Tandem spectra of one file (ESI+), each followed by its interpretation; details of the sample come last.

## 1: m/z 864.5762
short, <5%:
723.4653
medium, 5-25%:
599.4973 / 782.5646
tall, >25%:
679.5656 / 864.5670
PS 42:6, C48H82NO10P, [M+H]+; phosphatidylserine by its class-specific fragments. RT = 402 s.
Peak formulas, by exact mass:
782.5646 C44H81NO8P+ (loss of C4H2O2)
864.5670 precursor

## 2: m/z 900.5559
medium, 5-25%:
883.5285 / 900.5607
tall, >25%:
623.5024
Ion C47H83NO13P+, likely [M+NH4]+ of C47H79O13P; structure open. (p = 1.00). RT = 318 s.
Peak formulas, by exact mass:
883.5285 C47H80O13P+ (loss of NH3)
900.5607 precursor

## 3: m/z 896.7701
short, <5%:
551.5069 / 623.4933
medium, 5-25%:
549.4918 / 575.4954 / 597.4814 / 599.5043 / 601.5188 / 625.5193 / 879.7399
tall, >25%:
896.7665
The ion is C57H102NO6+. Class: Glycerolipids. (p = 1.00). RT = 611 s.
Peak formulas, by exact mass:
549.4918 C38H63NO+•
551.5069 C38H65NO+•
599.5043 C39H67O4+
601.5188 C39H69O4+
623.4933 C40H65NO4+•
625.5193 C41H69O4+
879.7399 C57H99O6+ (loss of NH3)
896.7665 precursor

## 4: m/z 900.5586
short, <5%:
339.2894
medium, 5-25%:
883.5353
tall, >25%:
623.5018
Ion C47H83NO13P+, likely [M+NH4]+ of C47H79O13P; structure open. (p = 0.97). RT = 308 s.
Peak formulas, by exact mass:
883.5353 C47H80O13P+ (loss of NH3)

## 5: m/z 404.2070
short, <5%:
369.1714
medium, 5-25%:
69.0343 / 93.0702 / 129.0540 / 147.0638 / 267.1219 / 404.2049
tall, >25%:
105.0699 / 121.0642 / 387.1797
Ion C22H30NO6+, likely [M+NH4]+ of C22H26O6; structure open. (p = 0.99). RT = 38 s.
Candidates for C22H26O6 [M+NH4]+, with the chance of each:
Cc1ccc(C2OC3COC(c4ccc(C)cc4)OC3C(C(O)CO)O2)cc1, p=0.47
Cc1cccc(C2OC3COC(c4cccc(C)c4)OC3C(C(O)CO)O2)c1, p=0.06
Cc1ccccc1C1OC2COC(c3ccccc3C)OC2C(C(O)CO)O1, p=0.05
Cc1ccc(C2OCC(C3OC(c4ccc(C)cc4)OC3C(O)CO)O2)cc1, p=0.04
something else, p=0.38
Peak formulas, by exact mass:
69.0343 C4H5O+
93.0702 C7H9+
105.0699 C8H9+
121.0642 C8H9O+
129.0540 C6H9O3+
267.1219 C14H19O5+
387.1797 C22H27O6+ (loss of NH3)
404.2049 precursor

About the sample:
Species: Mus musculus
Health: control
Method: positive ion mode
Material: Retina
Genotype: db/m control
Title: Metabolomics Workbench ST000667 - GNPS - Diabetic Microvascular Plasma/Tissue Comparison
